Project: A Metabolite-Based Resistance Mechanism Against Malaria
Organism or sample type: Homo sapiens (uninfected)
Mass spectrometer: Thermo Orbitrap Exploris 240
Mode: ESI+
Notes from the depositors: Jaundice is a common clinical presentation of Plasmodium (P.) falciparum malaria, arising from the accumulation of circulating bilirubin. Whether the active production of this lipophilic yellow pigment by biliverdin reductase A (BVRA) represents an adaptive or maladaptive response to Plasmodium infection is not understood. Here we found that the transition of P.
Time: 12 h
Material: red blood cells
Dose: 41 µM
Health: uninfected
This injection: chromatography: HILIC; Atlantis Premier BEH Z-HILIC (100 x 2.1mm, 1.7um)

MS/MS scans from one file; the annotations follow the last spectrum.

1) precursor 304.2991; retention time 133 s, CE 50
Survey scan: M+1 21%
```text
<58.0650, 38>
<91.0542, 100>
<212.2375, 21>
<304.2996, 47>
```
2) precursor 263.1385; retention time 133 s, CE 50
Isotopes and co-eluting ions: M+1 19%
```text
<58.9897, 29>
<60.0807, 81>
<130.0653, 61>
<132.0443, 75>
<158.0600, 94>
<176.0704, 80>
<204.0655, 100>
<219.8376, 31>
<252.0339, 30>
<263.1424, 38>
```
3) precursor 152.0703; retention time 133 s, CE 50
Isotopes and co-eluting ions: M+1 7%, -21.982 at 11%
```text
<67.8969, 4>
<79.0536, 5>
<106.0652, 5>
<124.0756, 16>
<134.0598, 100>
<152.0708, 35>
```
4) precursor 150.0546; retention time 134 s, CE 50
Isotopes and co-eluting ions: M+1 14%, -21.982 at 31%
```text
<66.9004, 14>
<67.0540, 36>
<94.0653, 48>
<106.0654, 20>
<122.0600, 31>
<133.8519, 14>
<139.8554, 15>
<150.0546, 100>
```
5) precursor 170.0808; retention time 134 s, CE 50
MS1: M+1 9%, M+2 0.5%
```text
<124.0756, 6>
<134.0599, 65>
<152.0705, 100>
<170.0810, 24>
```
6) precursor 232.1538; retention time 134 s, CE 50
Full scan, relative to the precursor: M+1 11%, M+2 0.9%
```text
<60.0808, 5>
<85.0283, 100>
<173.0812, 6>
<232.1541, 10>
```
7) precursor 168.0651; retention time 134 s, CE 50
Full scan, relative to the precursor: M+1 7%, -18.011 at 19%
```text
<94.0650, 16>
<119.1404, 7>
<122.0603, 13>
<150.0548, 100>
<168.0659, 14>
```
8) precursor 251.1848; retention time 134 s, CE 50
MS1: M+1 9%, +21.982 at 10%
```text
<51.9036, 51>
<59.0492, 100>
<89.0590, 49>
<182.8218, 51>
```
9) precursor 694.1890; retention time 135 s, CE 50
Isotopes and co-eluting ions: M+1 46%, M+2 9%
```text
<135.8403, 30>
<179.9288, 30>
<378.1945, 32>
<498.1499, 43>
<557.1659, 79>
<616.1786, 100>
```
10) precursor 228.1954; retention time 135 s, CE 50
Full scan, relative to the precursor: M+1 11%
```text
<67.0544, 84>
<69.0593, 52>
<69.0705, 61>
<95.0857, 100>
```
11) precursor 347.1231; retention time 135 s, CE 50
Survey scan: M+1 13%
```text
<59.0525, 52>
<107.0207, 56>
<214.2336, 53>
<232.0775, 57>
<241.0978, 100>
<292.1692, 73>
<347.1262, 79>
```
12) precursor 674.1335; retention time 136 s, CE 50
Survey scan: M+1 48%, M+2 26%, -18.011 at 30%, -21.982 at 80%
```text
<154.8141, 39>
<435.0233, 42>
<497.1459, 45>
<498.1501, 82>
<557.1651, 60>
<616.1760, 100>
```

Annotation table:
1 (304.2991): Ion formula C21H38N+; adduct and structure open. Class: Benzene and substituted derivatives.
Peak formulas, by exact mass: 58.0650 C3H8N+; 91.0542 C7H7+; 212.2375 C14H30N+; 304.2996 C21H38N+ precursor
2 (263.1385): Ion formula C14H19N2O3+; adduct and structure open.
Peak formulas, by exact mass: 60.0807 C3H10N+; 130.0653 C9H8N+; 132.0443 C8H6NO+; 158.0600 C10H8NO+; 176.0704 C10H10NO2+; 204.0655 C11H10NO3+
3 (152.0703): Ion formula C8H10NO2+; adduct and structure open.
Peak formulas, by exact mass: 79.0536 C6H7+; 106.0652 C7H8N+; 124.0756 C7H10NO+; 134.0598 C8H8NO+; 152.0708 C8H10NO2+ precursor
4 (150.0546): Ion formula C8H8NO2+; adduct and structure open.
Peak formulas, by exact mass: 67.0540 C5H7+; 94.0653 C6H8N+; 106.0654 C7H8N+; 122.0600 C7H8NO+; 150.0546 C8H8NO2+ precursor
5 (170.0808): Neutral formula C8H11NO3 ([M+H]+); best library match pyridoxine, SMILES Cc1ncc(CO)c(CO)c1O. (Organoheterocyclic compounds > Pyridines and derivatives).
Peak formulas, by exact mass: 124.0756 C7H10NO+; 134.0599 C8H8NO+; 152.0705 C8H10NO2+; 170.0810 C8H12NO3+ precursor
6 (232.1538): Ion formula C11H22NO4+; adduct and structure open.
Peak formulas, by exact mass: 60.0808 C3H10N+; 85.0283 C4H5O2+; 173.0812 C8H13O4+; 232.1541 C11H22NO4+ precursor
7 (168.0651): Ion C8H10NO3+, likely [M+H]+ of C8H9NO3; structure open. Class: Pyridines and derivatives.
Peak formulas, by exact mass: 94.0650 C6H8N+; 122.0603 C7H8NO+; 150.0548 C8H8NO2+; 168.0659 C8H10NO3+ precursor
Ranked candidates for C8H9NO3 [M+H]+: Pyridoxal, Cc1ncc(CO)c(C=O)c1O 0.15; something else 0.85
8 (251.1848): Ion formula C12H27O5+; adduct and structure open.
Peak formulas, by exact mass: 59.0492 C3H7O+; 89.0590 C4H9O2+
Ranked candidates for C12H26O5 [M+H]+: Tetrapropylene glycol, CC(O)COC(C)COC(C)COC(C)CO 0.15; something else 0.85
9 (694.1890): Unassigned.
10 (228.1954): Ion formula C13H26NO2+; adduct and structure open.
Peak formulas, by exact mass: 67.0544 C5H7+; 69.0705 C5H9+; 95.0857 C7H11+
11 (347.1231): Unassigned.
12 (674.1335): Not annotated.
